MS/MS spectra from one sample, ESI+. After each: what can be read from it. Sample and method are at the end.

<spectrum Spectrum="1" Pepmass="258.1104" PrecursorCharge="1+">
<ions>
<pt moz="60.0817" height="7.6" assignment="C3H10N+"/>
<pt moz="62.9826" height="5.2"/>
<pt moz="71.0738" height="2.1"/>
<pt moz="84.0816" height="2.8"/>
<pt moz="86.0972" height="17.3" assignment="C5H12N+"/>
<pt moz="98.9850" height="2.3"/>
<pt moz="104.1076" height="100.0" assignment="C5H14NO+"/>
<pt moz="125.0003" height="21.6" assignment="C2H6O4P+"/>
<pt moz="184.0738" height="11.1" assignment="C5H15NO4P+ (loss of C3H6O2)"/>
<pt moz="199.9912" height="39.3"/>
<pt moz="200.0407" height="4.4"/>
<pt moz="258.1107" height="28.3" assignment="C8H21NO6P+ precursor"/>
</ions>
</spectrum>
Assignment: Composition C8H21NO6P+; not identified further. Estimated probability 1.00. Retention time: 16 s.

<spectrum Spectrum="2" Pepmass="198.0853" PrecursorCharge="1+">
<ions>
<pt moz="60.0818" height="4.9"/>
<pt moz="62.0609" height="2.9"/>
<pt moz="72.0815" height="2.7"/>
<pt moz="84.0817" height="1.1"/>
<pt moz="86.0972" height="5.5"/>
<pt moz="92.0481" height="1.0" assignment="C4H7NNa+"/>
<pt moz="95.0610" height="9.8"/>
<pt moz="100.1128" height="15.1"/>
<pt moz="110.0719" height="2.4"/>
<pt moz="113.0004" height="0.9"/>
<pt moz="137.0462" height="2.9"/>
<pt moz="137.0693" height="1.7" assignment="C5H10N2NaO+ (loss of CH3NO2)"/>
<pt moz="138.0529" height="33.7" assignment="C5H9NNaO2+ (loss of CH4N2O)"/>
<pt moz="139.0159" height="7.9"/>
<pt moz="139.0566" height="1.1"/>
<pt moz="153.0638" height="41.8" assignment="C5H10N2NaO2+ (loss of CH3NO)"/>
<pt moz="154.0301" height="1.6"/>
<pt moz="154.1342" height="3.1"/>
<pt moz="155.0795" height="12.0" assignment="C5H12N2NaO2+ (loss of HNCO)"/>
<pt moz="164.0316" height="1.1"/>
<pt moz="179.9918" height="1.2"/>
<pt moz="180.0759" height="1.6" assignment="C6H11N3NaO2+ (loss of H2O)"/>
<pt moz="180.0933" height="2.2"/>
<pt moz="181.0589" height="25.0" assignment="C6H10N2NaO3+ (loss of NH3)"/>
<pt moz="184.0127" height="2.2"/>
<pt moz="198.0858" height="100.0" assignment="C6H13N3NaO3+ precursor"/>
</ions>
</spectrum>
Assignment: C6H13N3O3, [M+Na]+: Citrulline or an isomer (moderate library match). NC(=O)NCCCC(N)C(=O)O. Retention time: 19 s.

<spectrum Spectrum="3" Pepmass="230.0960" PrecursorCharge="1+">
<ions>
<pt moz="60.0817" height="29.4" assignment="C3H10N+ protonated trimethylamine"/>
<pt moz="68.0503" height="6.8" assignment="C4H6N+"/>
<pt moz="69.0581" height="10.5"/>
<pt moz="70.0660" height="2.1"/>
<pt moz="86.0067" height="2.3" assignment="C3H4NS+"/>
<pt moz="100.0222" height="7.7" assignment="C4H6NS+"/>
<pt moz="100.0763" height="5.0"/>
<pt moz="127.0329" height="100.0" assignment="C5H7N2S+"/>
<pt moz="143.0273" height="2.3" assignment="C5H7N2OS+ (loss of C4H9NO)"/>
<pt moz="169.9863" height="24.3"/>
<pt moz="170.9147" height="2.3"/>
<pt moz="171.9811" height="2.5"/>
<pt moz="186.1065" height="46.6" assignment="C8H16N3S+ (loss of CO2)"/>
<pt moz="188.9255" height="3.1"/>
<pt moz="206.8912" height="2.4"/>
<pt moz="230.0962" height="28.0" assignment="C9H16N3O2S+ precursor"/>
</ions>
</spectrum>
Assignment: Neutral formula C9H15N3O2S ([M+H]+); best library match Ergothioneine, SMILES C(Cc1c[nH]c(=S)[nH]1)(C(=O)[O-])[N+](C)(C)C. Retention time: 20 s.

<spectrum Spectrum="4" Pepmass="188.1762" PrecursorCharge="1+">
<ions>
<pt moz="58.0660" height="2.2" assignment="C3H8N+"/>
<pt moz="72.0816" height="100.0" assignment="C4H10N+ from *CCCCN"/>
<pt moz="84.0815" height="3.8" assignment="C5H10N+"/>
<pt moz="100.0763" height="79.3" assignment="C5H10NO+ from *CCCNC(C)=O"/>
<pt moz="117.1028" height="9.3" assignment="C5H13N2O+ from *NCCCNC(C)=O"/>
<pt moz="120.0037" height="10.5"/>
<pt moz="170.0640" height="2.8"/>
<pt moz="171.1496" height="25.5" assignment="C9H19N2O+ (loss of NH3)"/>
<pt moz="188.1763" height="24.7" assignment="C9H22N3O+ precursor"/>
</ions>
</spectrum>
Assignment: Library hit: N1-Acetylspermidine; C9H21N3O; [M+H]+; N(CCCNCCCCN)C(C)=O. Retention time: 17 s.

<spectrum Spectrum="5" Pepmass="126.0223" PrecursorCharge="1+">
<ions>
<pt moz="80.0503" height="1.1"/>
<pt moz="84.0453" height="1.2"/>
<pt moz="84.9604" height="25.9"/>
<pt moz="98.0608" height="2.1"/>
<pt moz="102.9710" height="3.4"/>
<pt moz="108.0120" height="53.5" assignment="C2H6NO2S+ (loss of H2O)"/>
<pt moz="108.9960" height="2.4" assignment="C2H5O3S+ (loss of NH3)"/>
<pt moz="109.0764" height="1.6"/>
<pt moz="126.0224" height="100.0" assignment="C2H8NO3S+ precursor"/>
</ions>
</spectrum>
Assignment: [M+H]+ of C2H7NO3S: Taurine, NCCS(=O)(=O)O. Estimated probability 0.96. Retention time: 20 s.
Structure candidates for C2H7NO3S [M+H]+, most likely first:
- 96% Taurine, NCCS(=O)(=O)O
- 4% something else

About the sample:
Organism or sample type: Mus musculus
Mass spectrometer: Q Exactive Plus
Study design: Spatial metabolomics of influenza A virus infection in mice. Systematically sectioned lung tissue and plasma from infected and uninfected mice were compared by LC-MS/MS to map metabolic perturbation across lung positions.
Run details: treatment: influenza A virus infection; health: influenza; method: C8 reverse phase, positive polarity, ddMS2, Q Exactive Plus; extract: methanol-water then dichloromethane-methanol; material: lung tissue; latitude and longitude as deposited: 35.19 N, 97.44 W
Project: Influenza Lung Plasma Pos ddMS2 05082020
